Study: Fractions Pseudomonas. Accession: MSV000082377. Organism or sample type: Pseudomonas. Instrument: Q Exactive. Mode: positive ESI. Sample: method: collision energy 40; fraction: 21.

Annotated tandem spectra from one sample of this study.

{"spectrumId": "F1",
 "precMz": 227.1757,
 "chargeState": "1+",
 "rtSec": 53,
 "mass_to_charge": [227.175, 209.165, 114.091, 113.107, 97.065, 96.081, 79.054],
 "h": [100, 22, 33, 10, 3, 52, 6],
 "assignment": ["C12H23N2O2+ precursor", "C12H21N2O+ (loss of H2O)", "C6H12NO+ (loss of C6H11NO)", "C6H13N2+ (loss of C6H10O2)", "C6H9O+ (loss of C6H14N2O)", "C6H10N+ (loss of C6H13NO2)", "C6H7+ (loss of C6H16N2O2)"]}
Result: Composition C12H23N2O2+; not identified further. Confidence 0.99.

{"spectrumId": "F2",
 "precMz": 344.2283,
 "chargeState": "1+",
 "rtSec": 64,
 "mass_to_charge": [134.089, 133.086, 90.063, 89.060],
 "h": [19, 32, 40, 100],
 "assignment": ["", "C6H13O3+ (*CCOCCOCCO)", "", "C4H9O2+ (*CCOCCO)"]}
Result: heptaethylene glycol, OCCOCCOCCOCCOCCOCCOCCO; C14H30O8, [M+NH4]+. No standard was run. Likely class: Organooxygen compounds. Confidence 0.91.
Ranked candidates for C14H30O8 [M+NH4]+: 91% heptaethylene glycol, OCCOCCOCCOCCOCCOCCOCCO; 9% none of these

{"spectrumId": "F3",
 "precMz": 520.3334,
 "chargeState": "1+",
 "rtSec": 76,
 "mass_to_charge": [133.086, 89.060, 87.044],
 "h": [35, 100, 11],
 "assignment": ["C6H13O3+ (*CCOCCOCCO)", "C4H9O2+ (*CCOCCO)", "C4H7O2+"]}
Result: C22H46O12, seen as [M+NH4]+. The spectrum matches undecaethylene glycol, OCCOCCOCCOCCOCCOCCOCCOCCOCCOCCOCCO (MSI level 2). (Organic oxygen compounds / Organooxygen compounds)

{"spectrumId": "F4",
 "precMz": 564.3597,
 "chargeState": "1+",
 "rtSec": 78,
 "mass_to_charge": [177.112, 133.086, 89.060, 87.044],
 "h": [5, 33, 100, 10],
 "assignment": ["C8H17O4+", "C6H13O3+", "C4H9O2+", "C4H7O2+"]}
Result: [M+NH4]+ of C24H50O13: dodecaethylene glycol, OCCOCCOCCOCCOCCOCCOCCOCCOCCOCCOCCOCCO, or an isomer much like it. Likely class: Organooxygen compounds. Confidence 0.95.
Ranked candidates for C24H50O13 [M+NH4]+: 48% dodecaethylene glycol, OCCOCCOCCOCCOCCOCCOCCOCCOCCOCCOCCOCCO; 52% none of these

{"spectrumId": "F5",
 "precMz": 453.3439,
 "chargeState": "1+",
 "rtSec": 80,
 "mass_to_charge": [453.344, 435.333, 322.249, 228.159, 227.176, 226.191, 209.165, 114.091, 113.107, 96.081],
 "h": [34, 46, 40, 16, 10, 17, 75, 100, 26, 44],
 "assignment": ["C24H45N4O4+ precursor", "C24H43N4O3+ (loss of H2O)", "C18H32N3O2+ (loss of C6H13NO2)", "C12H22NO3+", "C12H23N2O2+", "C12H24N3O+", "C12H21N2O+", "C6H12NO+", "C6H13N2+", "C6H10N+"]}
Result: Composition C24H45N4O4+; not identified further. Likely class: Lactams. Confidence 0.99.

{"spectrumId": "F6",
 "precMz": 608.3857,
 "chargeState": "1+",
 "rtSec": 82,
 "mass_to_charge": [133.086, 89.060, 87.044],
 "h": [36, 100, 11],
 "assignment": ["C6H13O3+", "C4H9O2+", "C4H7O2+"]}
Result: [M+NH4]+ of C26H54O14: HO-PEG13-OH, OCCOCCOCCOCCOCCOCCOCCOCCOCCOCCOCCOCCOCCO, or an isomer much like it. Likely class: Organooxygen compounds. Confidence 0.96.
Ranked candidates for C26H54O14 [M+NH4]+: 48% HO-PEG13-OH, OCCOCCOCCOCCOCCOCCOCCOCCOCCOCCOCCOCCOCCO; 52% none of these

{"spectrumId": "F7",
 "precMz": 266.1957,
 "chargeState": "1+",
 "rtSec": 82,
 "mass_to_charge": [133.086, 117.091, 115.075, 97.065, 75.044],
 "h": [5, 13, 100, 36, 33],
 "assignment": ["C6H13O3+ (loss of C6H15NO2)", "C6H13O2+ (loss of C6H15NO3)", "C6H11O2+ (loss of C6H17NO3)", "C6H9O+ (loss of C6H19NO4)", "C3H7O2+ (loss of C9H21NO3)"]}
Result: C12H28NO5+; most likely C12H24O5 as [M+NH4]+. No structure assigned. Confidence 0.97.

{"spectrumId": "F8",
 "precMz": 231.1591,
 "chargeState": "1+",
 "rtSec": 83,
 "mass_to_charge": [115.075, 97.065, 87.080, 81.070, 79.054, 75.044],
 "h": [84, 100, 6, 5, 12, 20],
 "assignment": ["C6H11O2+ (loss of C6H12O2)", "C6H9O+ (loss of C6H14O3)", "C5H11O+ (loss of C7H12O3)", "C6H9+ (loss of C6H14O4)", "C6H7+ (loss of C6H16O4)", "C3H7O2+ (loss of C9H16O2)"]}
Result: Composition C12H23O4+; not identified further. Confidence 1.00.

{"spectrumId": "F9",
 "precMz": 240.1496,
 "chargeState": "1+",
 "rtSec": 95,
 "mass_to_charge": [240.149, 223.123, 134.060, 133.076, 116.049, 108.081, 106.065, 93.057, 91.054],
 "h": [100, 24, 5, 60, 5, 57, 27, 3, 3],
 "assignment": ["C15H18N3+ precursor", "C15H15N2+ (loss of NH3)", "", "C8H9N2+ (*C(N)=Nc1ccccc1C)", "C8H6N+ (loss of C7H12N2)", "C7H10N+ (*Nc1ccccc1C)", "C7H8N+ (*Nc1ccccc1C)", "", "C7H7+ (*c1ccccc1C)"]}
Result: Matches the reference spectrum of Ditolylguanidine. Formula C15H17N3, ion [M+H]+, structure Cc1ccccc1N=C(N)Nc1ccccc1C.

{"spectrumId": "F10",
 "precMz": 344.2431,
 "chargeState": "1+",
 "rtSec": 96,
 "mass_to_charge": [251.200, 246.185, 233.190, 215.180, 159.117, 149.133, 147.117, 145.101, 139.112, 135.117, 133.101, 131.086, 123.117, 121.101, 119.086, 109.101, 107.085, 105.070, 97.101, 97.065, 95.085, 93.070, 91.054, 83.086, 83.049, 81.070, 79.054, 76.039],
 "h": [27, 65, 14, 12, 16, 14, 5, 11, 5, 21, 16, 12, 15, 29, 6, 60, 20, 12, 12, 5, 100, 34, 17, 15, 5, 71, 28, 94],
 "assignment": ["C16H27O2+ (loss of C2H7NO3)", "C16H24NO+ (loss of C2H10O4)", "C16H25O+ (loss of C2H9NO4)", "C16H23+ (loss of C2H11NO5)", "C12H15+ (loss of C6H19NO5)", "C11H17+ (loss of C7H17NO5)", "C11H15+ (loss of C7H19NO5)", "C11H13+ (loss of C7H21NO5)", "C9H15O+", "C10H15+", "C10H13+", "C10H11+", "C9H15+", "C9H13+", "C9H11+", "C8H13+", "C8H11+", "C8H9+", "C7H13+", "C6H9O+", "C7H11+", "C7H9+", "C7H7+", "C6H11+", "C5H7O+", "C6H9+", "C6H7+", "C2H6NO2+"]}
Result: C18H34NO5+; most likely C18H33NO5 as [M+H]+. No structure assigned. Likely class: Carboxylic acids and derivatives. Confidence 0.95.
Ranked candidates for C18H33NO5 [M+H]+: 9% O=C(O)CNC(=O)CCCCCCCCC(=O)CCCCCCO (in silico); 3% 16-(carboxymethylamino)-16-oxohexadecanoic acid, O=C(O)CCCCCCCCCCCCCCC(=O)NCC(=O)O (in silico); 88% none of these

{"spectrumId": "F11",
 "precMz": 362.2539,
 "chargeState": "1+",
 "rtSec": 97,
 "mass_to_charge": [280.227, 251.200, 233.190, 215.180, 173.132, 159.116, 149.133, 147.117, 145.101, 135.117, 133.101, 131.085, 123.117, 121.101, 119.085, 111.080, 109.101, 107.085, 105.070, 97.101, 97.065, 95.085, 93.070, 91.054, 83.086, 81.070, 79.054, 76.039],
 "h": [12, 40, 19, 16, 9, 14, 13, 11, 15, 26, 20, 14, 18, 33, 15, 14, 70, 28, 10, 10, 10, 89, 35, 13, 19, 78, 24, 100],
 "assignment": ["C17H30NO2+ (loss of CH6O4)", "C16H27O2+ (loss of C2H9NO4)", "C16H25O+ (loss of C2H11NO5)", "C16H23+ (loss of C2H13NO6)", "C13H17+ (loss of C5H19NO6)", "C12H15+", "C11H17+", "C11H15+", "C11H13+", "C10H15+", "C10H13+", "C10H11+", "C9H15+", "C9H13+", "C9H11+", "C7H11O+", "C8H13+", "C8H11+", "C8H9+", "C7H13+", "C6H9O+", "C7H11+", "C7H9+", "C7H7+", "C6H11+", "C6H9+", "C6H7+", "C2H6NO2+"]}
Result: C18H36NO6+; most likely C18H35NO6 as [M+H]+. No structure assigned. Likely class: Carboxylic acids and derivatives. Confidence 0.97.
Ranked candidates for C18H35NO6 [M+H]+: 16% O=C(O)CNC(=O)CCCCCCCC(O)C(O)CCCCCCO (in silico); 84% none of these

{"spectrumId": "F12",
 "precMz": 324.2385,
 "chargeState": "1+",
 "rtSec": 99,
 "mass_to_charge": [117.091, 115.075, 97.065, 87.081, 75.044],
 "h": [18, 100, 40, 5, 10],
 "assignment": ["C6H13O2+", "C6H11O2+", "C6H9O+", "C5H11O+", "C3H7O2+"]}
Result: C15H34NO6+; most likely C15H30O6 as [M+NH4]+. No structure assigned. Confidence 0.98.

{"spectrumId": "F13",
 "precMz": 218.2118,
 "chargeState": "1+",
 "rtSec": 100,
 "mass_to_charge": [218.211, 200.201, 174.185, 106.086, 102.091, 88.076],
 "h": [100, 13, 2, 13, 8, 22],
 "assignment": ["C12H28NO2+ precursor", "C12H26NO+ (loss of H2O)", "C10H24NO+ (loss of C2H4O)", "", "", ""]}
Result: Composition C12H28NO2+; not identified further. Confidence 1.00.

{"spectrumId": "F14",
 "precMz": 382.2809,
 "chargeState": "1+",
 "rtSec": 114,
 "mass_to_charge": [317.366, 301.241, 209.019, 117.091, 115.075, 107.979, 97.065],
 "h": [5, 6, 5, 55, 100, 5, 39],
 "assignment": ["", "", "", "C6H13O2+", "C6H11O2+", "", "C6H9O+"]}
Result: C18H40NO7+; most likely C18H36O7 as [M+NH4]+. No structure assigned. Likely class: Organooxygen compounds. Confidence 0.96.
Ranked candidates for C18H36O7 [M+NH4]+: 7% CC(O)COC(C)COC(C)COC(C)COC(C)COCC1CO1 (in silico); 4% CC(O)COC(C)COCC(C)OCC(C)OCC1COC(C)(C)O1; 3% CC(=O)COCC(C)OCC(C)OCC(C)OCC(C)OCC(C)O (in silico); 86% none of these

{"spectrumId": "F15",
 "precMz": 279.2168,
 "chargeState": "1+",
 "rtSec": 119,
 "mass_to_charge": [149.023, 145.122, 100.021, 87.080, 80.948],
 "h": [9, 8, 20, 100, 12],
 "assignment": ["", "C8H17O2+ (loss of C6H14O3)", "", "C5H11O+ (loss of C9H20O4)", ""]}
Result: C14H31O5+; most likely C14H30O5 as [M+H]+. No structure assigned. Likely class: Organooxygen compounds. Confidence 0.99.
Ranked candidates for C14H30O5 [M+H]+: 19% CCOCC(C)OCC(C)OCC(C)OCC(C)O; 19% 2-[2-[2-(2-ethoxypropoxy)propoxy]propoxy]propan-1-ol, CCOC(C)COC(C)COC(C)COC(C)CO; 62% none of these

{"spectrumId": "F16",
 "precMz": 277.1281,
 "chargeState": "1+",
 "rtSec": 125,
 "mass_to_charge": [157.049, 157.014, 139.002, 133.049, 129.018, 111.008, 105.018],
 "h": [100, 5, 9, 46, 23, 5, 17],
 "assignment": ["C7H9O4+ (loss of C5H12O3)", "", "", "C5H9O4+ (loss of C7H12O3)", "C5H5O4+ (loss of C7H16O3)", "C5H3O3+ (loss of C7H18O4)", "C3H5O4+ (loss of C9H16O3)"]}
Result: C12H20O7, seen as [M+H]+. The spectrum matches Triethyl citrate, CCOC(=O)CC(O)(CC(=O)OCC)C(=O)OCC (MSI level 2).

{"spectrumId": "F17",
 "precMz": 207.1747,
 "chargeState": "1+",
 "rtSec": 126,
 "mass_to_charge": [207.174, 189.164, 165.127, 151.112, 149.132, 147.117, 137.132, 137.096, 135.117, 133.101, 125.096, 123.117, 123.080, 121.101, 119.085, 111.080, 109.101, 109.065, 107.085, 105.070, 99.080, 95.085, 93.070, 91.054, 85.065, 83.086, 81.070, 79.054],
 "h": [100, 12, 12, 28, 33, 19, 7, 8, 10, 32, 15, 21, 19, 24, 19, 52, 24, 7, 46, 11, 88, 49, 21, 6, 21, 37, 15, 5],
 "assignment": ["C14H23O+ precursor", "C14H21+ (loss of H2O)", "C11H17O+ (loss of C3H6)", "C10H15O+ (loss of C4H8)", "C11H17+ (loss of C3H6O)", "C11H15+ (loss of C3H8O)", "C10H17+ (loss of C4H6O)", "C9H13O+ (loss of C5H10)", "C10H15+ (loss of C4H8O)", "C10H13+ (loss of C4H10O)", "C8H13O+ (loss of C6H10)", "C9H15+ (loss of C5H8O)", "C8H11O+ (loss of C6H12)", "C9H13+ (loss of C5H10O)", "C9H11+ (loss of C5H12O)", "C7H11O+ (loss of C7H12)", "C8H13+ (loss of C6H10O)", "C7H9O+ (loss of C7H14)", "C8H11+ (loss of C6H12O)", "C8H9+ (loss of C6H14O)", "C6H11O+ (loss of C8H12)", "C7H11+ (loss of C7H12O)", "C7H9+ (loss of C7H14O)", "C7H7+ (loss of C7H16O)", "C5H9O+ (loss of C9H14)", "C6H11+ (loss of C8H12O)", "C6H9+ (loss of C8H14O)", "C6H7+ (loss of C8H16O)"]}
Result: C14H23O+; most likely C14H22O as [M+H]+. No structure assigned. Confidence 0.74.

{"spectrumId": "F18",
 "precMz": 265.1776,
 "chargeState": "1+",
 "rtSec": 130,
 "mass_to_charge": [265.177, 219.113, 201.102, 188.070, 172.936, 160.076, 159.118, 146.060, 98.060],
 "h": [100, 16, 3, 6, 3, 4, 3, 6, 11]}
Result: Unknown.

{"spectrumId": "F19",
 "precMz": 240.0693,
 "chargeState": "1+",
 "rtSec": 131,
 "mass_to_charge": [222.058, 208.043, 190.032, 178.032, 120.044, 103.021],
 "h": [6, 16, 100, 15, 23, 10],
 "assignment": ["C11H12NO2S+ (loss of H2O)", "C10H10NO2S+ (loss of CH4O)", "C10H8NOS+ (loss of CH6O2)", "C9H8NOS+ (loss of C2H6O2)", "C7H6NO+ (loss of C4H8O2S)", "C4H7OS+ (loss of C7H7NO2)"]}
Result: C11H14NO3S+; most likely C11H13NO3S as [M+H]+. No structure assigned. Confidence 0.97.
Ranked candidates for C11H13NO3S [M+H]+: 9% COC(O)C1CSC(c2ccccc2O)=N1 (in silico); 4% COCC1(O)CSC(c2ccccc2O)=N1 (in silico); 3% COC1(CO)CSC(c2ccccc2O)=N1 (in silico); 3% COC1SC(c2ccccc2O)=NC1CO (in silico); 81% none of these

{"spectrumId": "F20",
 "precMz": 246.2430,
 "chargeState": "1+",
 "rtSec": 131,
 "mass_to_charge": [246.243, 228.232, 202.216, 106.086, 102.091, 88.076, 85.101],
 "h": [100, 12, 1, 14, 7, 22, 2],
 "assignment": ["C14H32NO2+ precursor", "C14H30NO+ (loss of H2O)", "C12H28NO+ (loss of C2H4O)", "", "", "", "C6H13+ (loss of C8H19NO2)"]}
Result: Composition C14H32NO2+; not identified further. Confidence 1.00.

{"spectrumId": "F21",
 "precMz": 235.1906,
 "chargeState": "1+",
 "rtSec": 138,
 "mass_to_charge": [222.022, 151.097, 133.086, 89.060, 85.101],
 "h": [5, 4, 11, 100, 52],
 "assignment": ["", "C6H15O4+ (loss of C6H12)", "C6H13O3+ (loss of C6H14O)", "C4H9O2+ (loss of C8H18O2)", "C6H13+ (loss of C6H14O4)"]}
Result: C12H27O4+; most likely C12H26O4 as [M+H]+. No structure assigned. Likely class: Organooxygen compounds. Confidence 0.97.
Ranked candidates for C12H26O4 [M+H]+: 33% 2-[2-(2-hexoxyethoxy)ethoxy]ethanol, CCCCCCOCCOCCOCCO; 11% 2-[2-[2-(4-methylpentoxy)ethoxy]ethoxy]ethanol, CC(C)CCCOCCOCCOCCO; 3% CCC(C)CCOCCOCCOCCO (in silico); 53% none of these

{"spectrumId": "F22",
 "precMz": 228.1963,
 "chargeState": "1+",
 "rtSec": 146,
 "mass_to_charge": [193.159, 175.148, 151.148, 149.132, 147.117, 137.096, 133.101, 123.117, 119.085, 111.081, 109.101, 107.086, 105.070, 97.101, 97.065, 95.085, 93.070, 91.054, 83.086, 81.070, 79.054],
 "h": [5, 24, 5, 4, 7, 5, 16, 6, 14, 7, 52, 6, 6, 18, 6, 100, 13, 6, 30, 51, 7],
 "assignment": ["C13H21O+ (loss of H2O + NH3)", "C13H19+ (loss of 2 H2O + NH3)", "C11H19+ (loss of C2H7NO2)", "C11H17+ (loss of C2H9NO2)", "C11H15+ (loss of C2H11NO2)", "", "C10H13+ (loss of C3H13NO2)", "C9H15+ (loss of C4H11NO2)", "C9H11+ (loss of C4H15NO2)", "C7H11O+ (loss of C6H15NO)", "C8H13+ (loss of C5H13NO2)", "C8H11+ (loss of C5H15NO2)", "C8H9+ (loss of C5H17NO2)", "C7H13+ (loss of C6H13NO2)", "C6H9O+ (loss of C7H17NO)", "C7H11+ (loss of C6H15NO2)", "C7H9+ (loss of C6H17NO2)", "C7H7+ (loss of C6H19NO2)", "C6H11+ (loss of C7H15NO2)", "C6H9+ (loss of C7H17NO2)", "C6H7+ (loss of C7H19NO2)"]}
Result: Composition C13H26NO2+; not identified further. Confidence 1.00.
